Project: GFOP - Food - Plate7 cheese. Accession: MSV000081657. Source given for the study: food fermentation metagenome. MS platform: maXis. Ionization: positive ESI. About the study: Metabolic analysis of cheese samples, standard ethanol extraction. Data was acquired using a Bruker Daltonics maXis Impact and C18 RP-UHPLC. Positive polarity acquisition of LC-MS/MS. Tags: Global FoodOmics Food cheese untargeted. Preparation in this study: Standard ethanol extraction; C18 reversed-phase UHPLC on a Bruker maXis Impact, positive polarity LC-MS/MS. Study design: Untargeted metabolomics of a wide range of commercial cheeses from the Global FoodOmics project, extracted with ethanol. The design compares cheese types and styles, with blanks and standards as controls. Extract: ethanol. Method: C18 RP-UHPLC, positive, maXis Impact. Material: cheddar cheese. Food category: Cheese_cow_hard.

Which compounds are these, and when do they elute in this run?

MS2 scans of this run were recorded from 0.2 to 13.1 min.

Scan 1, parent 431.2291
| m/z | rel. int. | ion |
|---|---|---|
| 70.065 | 15 | C4H8N+ |
| 116.071 | 28 | C5H10NO2+ |
| 120.081 | 49 | C8H10N+ |
| 129.102 | 13 | C6H13N2O+ |
| 141.103 | 98 | C7H13N2O+ |
| 142.106 | 8 |  |
| 147.077 | 5 | C5H11N2O3+ |
| 169.098 | 100 | C8H13N2O2+ |
| 170.101 | 11 |  |
| 217.134 | 62 | C13H17N2O+ |
| 218.135 | 7 |  |
| 244.128 | 7 | C10H18N3O4+ |
| 245.129 | 31 | C14H17N2O2+ |
| 263.139 | 26 | C14H19N2O3+ |
| 302.150 | 6 | C16H20N3O3+ |
| 316.166 | 18 | C17H22N3O3+ |
| 360.189 | 10 |  |
| 431.228 | 9 | precursor |
Call: Ion C22H31N4O5+, likely [M+H]+ of C22H30N4O5; structure open. (p = 0.99). Retention 3.51 min.
Ranked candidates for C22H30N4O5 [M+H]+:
CC(N)C(=O)N1CCCC1C(=O)NC(Cc1ccccc1)C(=O)N1CCCC1C(=O)O (in silico) 22%
not listed 78%

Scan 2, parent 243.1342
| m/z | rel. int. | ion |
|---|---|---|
| 84.045 | 100 | C4H6NO+ |
| 86.097 | 67 | C5H12N+ |
| 110.072 | 12 |  |
| 120.082 | 5 | C8H10N+ |
| 132.101 | 21 | C6H14NO2+ |
| 152.110 | 7 |  |
| 197.130 | 18 |  |
| 243.137 | 5 | precursor |
Call: Composition C11H19N2O4+; not identified further. (p = 1.00). Retention 2.98 min.

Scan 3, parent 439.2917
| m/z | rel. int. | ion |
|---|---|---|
| 70.066 | 13 | C4H8N+ |
| 86.097 | 7 | C5H12N+ |
| 98.061 | 7 | C5H8NO+ |
| 126.054 | 8 | C6H8NO2+ |
| 167.118 | 2 |  |
| 167.155 | 2 |  |
| 183.149 | 20 | C10H19N2O+ |
| 184.153 | 2 |  |
| 195.114 | 4 |  |
| 211.144 | 16 | C11H19N2O2+ |
| 212.147 | 2 |  |
| 229.155 | 100 | C11H21N2O3+ |
| 230.158 | 14 |  |
| 231.159 | 1 |  |
| 326.207 | 77 | C16H28N3O4+ |
| 327.211 | 16 |  |
| 328.213 | 2 |  |
| 439.291 | 3 | precursor |
Call: Ion C22H39N4O5+, likely [M+H]+ of C22H38N4O5; structure open. (p = 1.00). Retention 3.78 min.
Ranked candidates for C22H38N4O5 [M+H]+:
CC(C)CC(N)C(=O)N1CCCC1C(=O)N1CCCC1C(=O)NC(CC(C)C)C(=O)O 13%
CCC(C)C(N)C(=O)N1CCCC1C(=O)N1CCCC1C(=O)NC(CC(C)C)C(=O)O (in silico) 6%
CCC(C)C(N)C(=O)N1CCCC1C(=O)N1CCCC1C(=O)NC(C(=O)O)C(C)CC (in silico) 5%
CCC(C)C(NC(=O)C1CCCN1C(=O)C1CCCN1C(=O)C(N)CC(C)C)C(=O)O (in silico) 4%
not listed 72%

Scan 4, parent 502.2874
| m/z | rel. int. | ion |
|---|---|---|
| 84.045 | 12 | C4H6NO+ |
| 86.097 | 23 | C5H12N+ |
| 101.071 | 15 | C4H9N2O+ |
| 102.055 | 14 | C4H8NO2+ |
| 129.067 | 18 | C5H9N2O2+ |
| 132.102 | 29 | C6H14NO2+ |
| 147.076 | 14 | C5H11N2O3+ |
| 197.129 | 44 | C10H17N2O2+ |
| 215.140 | 48 | C10H19N2O3+ |
| 216.142 | 10 |  |
| 240.097 | 28 | C10H14N3O4+ |
| 242.150 | 87 | C11H20N3O3+ |
| 243.134 | 100 | C11H19N2O4+ |
| 244.133 | 23 | C15H18NO2+ |
| 258.109 | 16 | C10H16N3O5+ |
| 260.161 | 19 | C11H22N3O4+ |
| 354.167 | 10 | C16H24N3O6+ |
| 371.191 | 17 |  |
Call: Composition C22H40N5O8+; not identified further. (p = 0.96). Retention 3.30 min.

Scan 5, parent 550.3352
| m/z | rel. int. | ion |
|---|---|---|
| 115.086 | 4 | C5H11N2O+ |
| 136.076 | 14 | C8H10NO+ |
| 185.104 | 8 | C7H13N4O2+ |
| 197.130 | 3 |  |
| 239.151 | 36 | C11H19N4O2+ |
| 240.153 | 5 |  |
| 256.176 | 10 | C11H22N5O2+ |
| 274.188 | 8 | C11H24N5O3+ |
| 275.152 | 3 |  |
| 295.166 | 11 |  |
| 321.157 | 4 | C17H23NO5+• |
| 402.214 | 3 | C20H28N5O4+ |
| 434.240 | 14 | C21H32N5O5+ |
| 435.239 | 3 | C25H31N4O3+ |
| 437.250 | 24 | C20H33N6O5+ |
| 438.254 | 6 |  |
| 451.266 | 3 | C21H35N6O5+ |
| 550.335 | 100 | precursor |
Call: Ion C26H44N7O6+, likely [M+H]+ of C26H43N7O6; structure open. (p = 0.99). Retention 3.20 min.
Ranked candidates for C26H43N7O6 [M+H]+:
CC(C)CC(NC(=O)C(Cc1ccc(O)cc1)NC(=O)C(CCCN=C(N)N)NC(=O)C(N)C(C)C)C(=O)O 25%
CCC(C)C(NC(=O)C(Cc1ccc(O)cc1)NC(=O)C(CCCNC(=N)N)NC(=O)C(N)C(C)C)C(=O)O (in silico) 9%
not listed 66%

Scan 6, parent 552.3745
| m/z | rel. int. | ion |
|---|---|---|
| 70.066 | 4 |  |
| 86.097 | 4 |  |
| 183.150 | 32 | C10H19N2O+ |
| 184.153 | 4 |  |
| 211.145 | 51 | C11H19N2O2+ |
| 212.148 | 6 |  |
| 229.155 | 100 | C11H21N2O3+ |
| 230.157 | 12 |  |
| 306.217 | 4 |  |
| 324.228 | 12 | C17H30N3O3+ |
| 325.230 | 3 |  |
| 342.241 | 5 |  |
| 421.281 | 3 |  |
| 422.683 | 3 |  |
| 423.182 | 2 |  |
| 439.292 | 6 | C22H39N4O5+ |
| 440.291 | 2 |  |
| 552.376 | 17 | precursor |
Call: Ion C28H50N5O6+, likely [M+H]+ of C28H49N5O6; structure open. (p = 0.97). Retention 4.49 min.
Ranked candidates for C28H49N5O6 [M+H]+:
CC(C)CC(N)C(=O)N1CCCC1C(=O)NC(CC(C)C)C(=O)N1CCCC1C(=O)NC(CC(C)C)C(=O)O 33%
CCC(C)C(N)C(=O)N1CCCC1C(=O)NC(C(=O)N1CCCC1C(=O)NC(C(=O)O)C(C)CC)C(C)CC (in silico) 10%
not listed 57%

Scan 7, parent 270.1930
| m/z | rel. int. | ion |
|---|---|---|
| 98.061 | 16 | C5H8NO+ |
| 112.087 | 20 | C5H10N3+ |
| 114.057 | 13 |  |
| 115.086 | 10 | C5H11N2O+ |
| 126.057 | 9 |  |
| 138.068 | 14 | C8H10O2+• |
| 140.079 | 8 |  |
| 143.081 | 26 | C6H11N2O2+ |
| 166.088 | 9 |  |
| 183.149 | 23 | C10H19N2O+ |
| 185.103 | 51 | C7H13N4O2+ |
| 194.116 | 38 | C9H14N4O+• |
| 210.113 | 8 |  |
| 211.144 | 45 | C11H19N2O2+ |
| 236.142 | 10 |  |
| 253.167 | 100 | C12H21N4O2+ |
| 254.170 | 8 |  |
| 270.191 | 12 | precursor |
Call: Ion formula probably C12H24N5O2+. (p = 0.70). Retention 3.14 min.

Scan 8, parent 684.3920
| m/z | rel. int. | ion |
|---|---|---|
| 86.097 | 9 | C5H12N+ |
| 185.167 | 8 |  |
| 213.083 | 8 | C4H13N4O6+ |
| 213.156 | 5 |  |
| 215.141 | 18 | C13H17N3+• |
| 230.113 | 100 | C9H16N3O4+ |
| 231.118 | 14 |  |
| 243.133 | 97 | C11H19N2O4+ |
| 244.136 | 13 |  |
| 329.182 | 9 | C14H25N4O5+ |
| 342.198 | 8 |  |
| 356.216 | 49 |  |
| 357.223 | 18 |  |
| 427.291 | 5 |  |
| 455.286 | 10 |  |
| 622.030 | 17 |  |
| 681.315 | 17 |  |
| 682.336 | 8 |  |
Call: Ion C31H54N7O10+, likely [M+H]+ of C31H53N7O10; structure open. Class: Carboxylic acids and derivatives. (p = 0.93). Retention 3.77 min.

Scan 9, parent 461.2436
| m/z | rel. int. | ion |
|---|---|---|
| 70.065 | 11 | C4H8N+ |
| 74.062 | 2 |  |
| 101.070 | 4 |  |
| 104.054 | 5 | C4H10NS+ |
| 112.078 | 2 |  |
| 113.073 | 3 |  |
| 120.081 | 2 |  |
| 157.098 | 45 | C7H13N2O2+ |
| 158.101 | 6 |  |
| 183.151 | 3 |  |
| 201.123 | 7 | C9H17N2O3+ |
| 205.100 | 23 | C8H17N2O2S+ |
| 206.101 | 2 |  |
| 229.155 | 100 | C11H21N2O3+ |
| 230.158 | 13 |  |
| 231.161 | 3 |  |
| 233.097 | 2 |  |
| 328.179 | 2 |  |
Call: Composition C20H37N4O6S+; not identified further. Class: Carboxylic acids and derivatives. (p = 1.00). Retention 3.57 min.

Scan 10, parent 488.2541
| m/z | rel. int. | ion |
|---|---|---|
| 70.065 | 9 | C4H8N+ |
| 86.095 | 6 |  |
| 104.053 | 33 | C4H10NS+ |
| 130.050 | 17 | C5H8NO3+ |
| 147.076 | 75 | C5H11N2O3+ |
| 181.096 | 12 | C7H11N5O+• |
| 183.150 | 100 | C10H19N2O+ |
| 184.152 | 13 |  |
| 201.106 | 42 | C9H17N2OS+ |
| 211.144 | 40 | C11H19N2O2+ |
| 229.101 | 38 |  |
| 260.159 | 37 | C17H24S+• |
| 261.164 | 6 |  |
| 342.185 | 46 | C16H28N3O3S+ |
| 343.185 | 12 |  |
| 357.213 | 61 | C16H29N4O5+ |
| 358.215 | 10 |  |
| 488.254 | 42 | precursor |
Call: Ion C21H38N5O6S+, likely [M+H]+ of C21H37N5O6S; structure open. Class: Polypeptides. (p = 0.99). Retention 2.84 min.
Ranked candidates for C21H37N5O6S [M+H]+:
CSCCC(N)C(=O)N1CCCC1C(=O)NC(CC(C)C)C(=O)NC(CCC(N)=O)C(=O)O (in silico) 11%
CCC(C)C(NC(=O)C1CCCN1C(=O)C(N)CCSC)C(=O)NC(CCC(N)=O)C(=O)O (in silico) 6%
not listed 83%

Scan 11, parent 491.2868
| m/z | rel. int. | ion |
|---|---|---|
| 70.066 | 12 | C4H8N+ |
| 71.069 | 1 |  |
| 72.082 | 2 |  |
| 86.097 | 6 | C5H12N+ |
| 136.076 | 1 |  |
| 182.081 | 3 |  |
| 185.166 | 16 | C10H21N2O+ |
| 186.169 | 2 |  |
| 213.159 | 3 |  |
| 233.129 | 2 |  |
| 279.134 | 100 | C14H19N2O4+ |
| 280.137 | 18 |  |
| 281.138 | 2 |  |
| 392.222 | 1 |  |
Call: Ion C25H39N4O6+, likely [M+H]+ of C25H38N4O6; structure open. (p = 1.00). Retention 3.53 min.
Ranked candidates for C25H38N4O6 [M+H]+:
CCC(C)C(NC(=O)C(N)C(C)C)C(=O)N1CCCC1C(=O)NC(Cc1ccc(O)cc1)C(=O)O (in silico) 5%
CC(C)CC(N)C(=O)NC(C(=O)N1CCCC1C(=O)NC(Cc1ccc(O)cc1)C(=O)O)C(C)C (in silico) 3%
CCC(C)C(N)C(=O)NC(C(=O)N1CCCC1C(=O)NC(Cc1ccc(O)cc1)C(=O)O)C(C)C (in silico) 3%
CC(C)CC(NC(=O)C(N)C(C)C)C(=O)N1CCCC1C(=O)NC(Cc1ccc(O)cc1)C(=O)O (in silico) 3%
not listed 86%

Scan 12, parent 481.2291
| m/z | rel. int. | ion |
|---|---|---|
| 86.096 | 24 | C5H12N+ |
| 120.081 | 4 |  |
| 130.048 | 6 |  |
| 136.076 | 68 | C8H10NO+ |
| 137.078 | 14 |  |
| 148.061 | 29 | C5H10NO4+ |
| 193.097 | 100 | C10H13N2O2+ |
| 194.098 | 17 |  |
| 215.141 | 5 |  |
| 221.092 | 28 | C11H13N2O3+ |
| 222.091 | 4 |  |
| 249.164 | 11 | C19H21+ |
| 261.145 | 30 | C11H21N2O5+ |
| 262.150 | 6 |  |
| 334.176 | 4 |  |
| 463.232 | 4 |  |
Call: Ion C22H33N4O8+, likely [M+H]+ of C22H32N4O8; structure open. Class: Polypeptides. (p = 0.95). Retention 3.02 min.
Ranked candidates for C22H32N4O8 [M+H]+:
CC(C)CC(NC(=O)C(Cc1ccc(O)cc1)NC(=O)CN)C(=O)NC(CCC(=O)O)C(=O)O (in silico) 17%
not listed 83%

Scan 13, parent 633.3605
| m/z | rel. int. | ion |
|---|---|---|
| 101.071 | 15 | C4H9N2O+ |
| 132.102 | 12 | C6H14NO2+ |
| 183.149 | 24 | C10H19N2O+ |
| 198.125 | 23 | C9H16N3O2+ |
| 211.144 | 29 | C11H19N2O2+ |
| 226.119 | 100 | C10H16N3O3+ |
| 247.108 | 13 | C13H15N2O3+ |
| 264.135 | 12 | C13H18N3O3+ |
| 339.203 | 38 | C16H27N4O4+ |
| 389.182 | 33 | C19H25N4O5+ |
| 405.214 | 18 | C20H29N4O5+ |
| 423.224 | 12 | C20H31N4O6+ |
| 474.271 | 13 | C24H36N5O5+ |
| 502.266 | 22 | C25H36N5O6+ |
| 503.257 | 14 |  |
| 520.277 | 67 | C25H38N5O7+ |
| 521.280 | 21 |  |
| 633.361 | 88 | precursor |
Call: Ion C31H49N6O8+, likely [M+H]+ of C31H48N6O8; structure open. (p = 1.00). Retention 3.94 min.
Ranked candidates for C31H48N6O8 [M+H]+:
CC(C)CC(N)C(=O)N1CCCC1C(=O)NC(CCC(N)=O)C(=O)NC(Cc1ccc(O)cc1)C(=O)NC(CC(C)C)C(=O)O 13%
CCC(C)C(N)C(=O)N1CCCC1C(=O)NC(CCC(N)=O)C(=O)NC(Cc1ccc(O)cc1)C(=O)NC(C(=O)O)C(C)CC (in silico) 7%
CCC(C)C(N)C(=O)N1CCCC1C(=O)NC(CCC(N)=O)C(=O)NC(Cc1ccc(O)cc1)C(=O)NC(CC(C)C)C(=O)O (in silico) 4%
not listed 76%

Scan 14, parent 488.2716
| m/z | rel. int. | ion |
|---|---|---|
| 84.045 | 21 | C4H6NO+ |
| 86.097 | 33 | C5H12N+ |
| 102.055 | 24 | C4H8NO2+ |
| 157.060 | 20 | C6H9N2O3+ |
| 166.050 | 10 | C8H8NO3+ |
| 181.061 | 28 | C8H9N2O3+ |
| 183.113 | 19 | C9H15N2O2+ |
| 187.107 | 14 | C8H15N2O3+ |
| 199.072 | 46 | C8H11N2O4+ |
| 200.139 | 27 | C9H18N3O2+ |
| 209.055 | 19 | C9H9N2O4+ |
| 216.098 | 35 | C8H14N3O4+ |
| 226.082 | 75 | C9H12N3O4+ |
| 227.070 | 15 | C14H11O3+ |
| 244.093 | 100 | C9H14N3O5+ |
| 245.096 | 12 |  |
| 245.186 | 23 | C12H25N2O3+ |
| 294.145 | 52 | C14H20N3O4+ |
Call: Ion C21H38N5O8+, likely [M+H]+ of C21H37N5O8; structure open. (p = 1.00). Retention 3.62 min.
Ranked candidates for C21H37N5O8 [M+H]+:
CC(C)CC(NC(=O)C(CC(C)C)NC(=O)C(CC(N)=O)NC(=O)C(N)CCC(=O)O)C(=O)O (in silico) 6%
CCC(C)C(NC(=O)C(CC(N)=O)NC(=O)C(N)CCC(=O)O)C(=O)NC(CC(C)C)C(=O)O (in silico) 5%
CCC(C)C(NC(=O)C(CC(C)C)NC(=O)C(CC(N)=O)NC(=O)C(N)CCC(=O)O)C(=O)O (in silico) 3%
not listed 86%

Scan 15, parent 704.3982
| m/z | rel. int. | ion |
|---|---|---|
| 70.066 | 4 | C4H8N+ |
| 115.087 | 10 | C5H11N2O+ |
| 132.102 | 4 | C6H14NO2+ |
| 157.133 | 5 | C8H17N2O+ |
| 198.124 | 22 | C9H16N3O2+ |
| 226.119 | 100 | C10H16N3O3+ |
| 227.122 | 13 |  |
| 264.135 | 4 |  |
| 292.130 | 4 |  |
| 295.165 | 7 | C15H23N2O4+ |
| 389.182 | 26 | C19H25N4O5+ |
| 390.185 | 6 |  |
| 405.213 | 7 |  |
| 423.225 | 5 | C20H31N4O6+ |
| 503.251 | 9 | C25H35N4O7+ |
| 520.277 | 75 | C25H38N5O7+ |
| 521.279 | 22 |  |
| 573.303 | 4 | C28H41N6O7+ |
Call: Ion C34H54N7O9+, likely [M+H]+ of C34H53N7O9; structure open. (p = 0.99). Retention 4.05 min.

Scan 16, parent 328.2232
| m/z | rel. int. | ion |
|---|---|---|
| 70.066 | 15 | C4H8N+ |
| 84.081 | 10 | C5H10N+ |
| 91.055 | 5 | C7H7+ |
| 110.071 | 4 | C5H8N3+ |
| 119.050 | 20 | C8H7O+ |
| 120.081 | 14 | C8H10N+ |
| 129.103 | 12 | C6H13N2O+ |
| 130.066 | 5 | C9H8N+ |
| 136.074 | 68 |  |
| 137.079 | 4 |  |
| 146.062 | 5 |  |
| 149.060 | 7 | C9H9O2+ |
| 159.089 | 4 |  |
| 169.130 | 4 |  |
| 170.059 | 4 |  |
| 183.148 | 6 |  |
| 229.155 | 100 | C11H21N2O3+ |
| 230.158 | 15 |  |
Call: Ion C16H30N3O4+, likely [M+H]+ of C16H29N3O4; structure open. (p = 0.97). Retention 3.09 min.
Ranked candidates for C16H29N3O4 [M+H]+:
Diprotin B, CC(C)CC(NC(=O)C1CCCN1C(=O)C(N)C(C)C)C(=O)O 31%
CCC(C)C(NC(=O)C1CCCN1C(=O)C(N)C(C)C)C(=O)O 10%
not listed 59%

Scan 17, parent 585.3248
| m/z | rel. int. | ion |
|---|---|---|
| 101.070 | 9 |  |
| 115.087 | 10 | C5H11N2O+ |
| 169.133 | 10 | C9H17N2O+ |
| 183.149 | 12 | C10H19N2O+ |
| 197.132 | 10 | C15H17+ |
| 198.124 | 28 | C9H16N3O2+ |
| 211.145 | 18 | C11H19N2O2+ |
| 226.119 | 100 | C10H16N3O3+ |
| 227.124 | 14 |  |
| 325.186 | 11 | C14H29O8+ |
| 339.205 | 22 | C18H29NO5+• |
| 355.161 | 21 | C15H23N4O6+ |
| 357.177 | 14 | C15H25N4O6+ |
| 455.211 | 9 |  |
| 468.241 | 10 |  |
| 472.244 | 39 | C25H34N3O6+ |
| 486.258 | 24 |  |
| 585.325 | 52 | precursor |
Call: Ion C26H45N6O9+, likely [M+H]+ of C26H44N6O9; structure open. (p = 0.97). Retention 3.28 min.
Ranked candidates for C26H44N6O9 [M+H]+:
CC(C)CC(N)C(=O)N1CCCC1C(=O)NC(CCC(N)=O)C(=O)NC(CCC(=O)O)C(=O)NC(C(=O)O)C(C)C (in silico) 11%
CCC(C)C(N)C(=O)N1CCCC1C(=O)NC(CCC(N)=O)C(=O)NC(CCC(=O)O)C(=O)NC(C(=O)O)C(C)C (in silico) 6%
not listed 83%

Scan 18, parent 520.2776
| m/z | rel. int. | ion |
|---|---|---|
| 70.066 | 17 |  |
| 101.072 | 13 | C4H9N2O+ |
| 115.086 | 17 | C5H11N2O+ |
| 182.083 | 13 |  |
| 183.149 | 28 | C10H19N2O+ |
| 198.123 | 41 | C9H16N3O2+ |
| 211.144 | 20 | C11H19N2O2+ |
| 226.119 | 100 | C10H16N3O3+ |
| 227.122 | 15 |  |
| 247.107 | 26 | C13H15N2O3+ |
| 292.129 | 60 | C14H18N3O4+ |
| 293.114 | 59 | C14H17N2O5+ |
| 310.141 | 29 | C14H20N3O5+ |
| 321.193 | 13 | C16H25N4O3+ |
| 390.166 | 31 | C19H24N3O6+ |
| 407.193 | 98 | C19H27N4O6+ |
| 408.195 | 36 |  |
| 520.276 | 28 | precursor |
Call: Ion C25H38N5O7+, likely [M+H]+ of C25H37N5O7; structure open. (p = 1.00). Retention 3.31 min.
Ranked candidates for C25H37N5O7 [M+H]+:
CCC(C)C(N)C(=O)N1CCCC1C(=O)NC(CCC(N)=O)C(=O)NC(Cc1ccc(O)cc1)C(=O)O (in silico) 12%
CC(C)CC(N)C(=O)N1CCCC1C(=O)NC(CCC(N)=O)C(=O)NC(Cc1ccc(O)cc1)C(=O)O (in silico) 4%
not listed 84%

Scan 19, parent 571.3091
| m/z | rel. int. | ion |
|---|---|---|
| 70.066 | 3 |  |
| 86.096 | 1 |  |
| 102.055 | 1 |  |
| 133.060 | 5 | C4H9N2O3+ |
| 197.128 | 5 | C10H17N2O2+ |
| 213.087 | 9 | C9H13N2O4+ |
| 214.091 | 1 |  |
| 215.139 | 40 | C10H19N2O3+ |
| 216.142 | 4 |  |
| 225.123 | 3 |  |
| 230.114 | 100 | C9H16N3O4+ |
| 231.117 | 12 |  |
| 232.119 | 1 |  |
| 243.134 | 24 | C11H19N2O4+ |
| 244.137 | 3 |  |
| 329.182 | 6 |  |
| 330.184 | 1 |  |
| 342.202 | 2 |  |
Call: Ion C25H43N6O9+, likely [M+H]+ of C25H42N6O9; structure open. Class: Polypeptides. (p = 0.99). Retention 2.97 min.
Ranked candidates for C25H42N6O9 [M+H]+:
CCC(C)C(NC(=O)C(N)CCC(=O)O)C(=O)NC(C(=O)N1CCCC1C(=O)NC(CC(N)=O)C(=O)O)C(C)C 49%
not listed 51%

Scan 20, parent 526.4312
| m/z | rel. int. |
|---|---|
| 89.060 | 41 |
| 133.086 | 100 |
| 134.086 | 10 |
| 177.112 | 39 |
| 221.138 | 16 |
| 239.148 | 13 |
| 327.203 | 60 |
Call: Ion C27H60NO8+, likely [M+NH4]+ of C27H56O8; structure open. (p = 0.97). Retention 8.13 min.
Ranked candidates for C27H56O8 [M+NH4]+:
CCCCCCCCCCCCCOCCOCCOCCOCCOCCOCCOCCO 19%
CCCCCCCCCCCC(C)OCCOCCOCCOCCOCCOCCOCCO (in silico) 10%
not listed 71%

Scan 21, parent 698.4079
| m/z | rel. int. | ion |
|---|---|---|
| 143.118 | 8 | C7H15N2O+ |
| 171.113 | 8 | C8H15N2O2+ |
| 183.149 | 34 | C10H19N2O+ |
| 199.107 | 8 | C9H15N2O3+ |
| 211.144 | 44 | C11H19N2O2+ |
| 217.119 | 62 |  |
| 218.121 | 7 |  |
| 268.166 | 20 | C13H22N3O3+ |
| 294.181 | 21 | C15H24N3O3+ |
| 312.192 | 100 | C15H26N3O4+ |
| 313.195 | 19 |  |
| 318.166 | 44 | C13H24N3O6+ |
| 319.168 | 7 |  |
| 383.229 | 14 | C18H31N4O5+ |
| 482.296 | 29 |  |
| 483.302 | 8 |  |
| 528.303 | 56 | C24H42N5O8+ |
| 529.306 | 19 |  |
Call: Ion C32H56N7O10+, likely [M+H]+ of C32H55N7O10; structure open. (p = 0.99). Retention 3.42 min.

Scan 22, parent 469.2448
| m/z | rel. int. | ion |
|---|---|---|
| 72.081 | 5 |  |
| 103.056 | 2 |  |
| 120.081 | 100 | C8H10N+ |
| 121.084 | 9 |  |
| 129.102 | 2 | C6H13N2O+ |
| 166.087 | 18 | C9H12NO2+ |
| 167.090 | 2 |  |
| 177.103 | 12 | C10H13N2O+ |
| 205.097 | 9 | C11H13N2O2+ |
| 219.149 | 25 | C13H19N2O+ |
| 220.153 | 5 |  |
| 223.108 | 15 | C11H15N2O3+ |
| 224.113 | 2 |  |
| 247.144 | 6 | C14H19N2O2+ |
| 304.167 | 2 |  |
| 370.178 | 6 |  |
| 371.182 | 2 |  |
| 380.159 | 1 |  |
Call: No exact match. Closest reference: PheGlyGlyPhe, NC(Cc1ccccc1)C(=O)NCC(=O)NCC(=O)NC(Cc1ccccc1)C(=O)O ([M+H]+ 427.1976), shifted by +42.0470 (+C3H6). Formula C25H32N4O5, [M+H]+. Treat the relationship as a lead only. Retention 4.24 min.
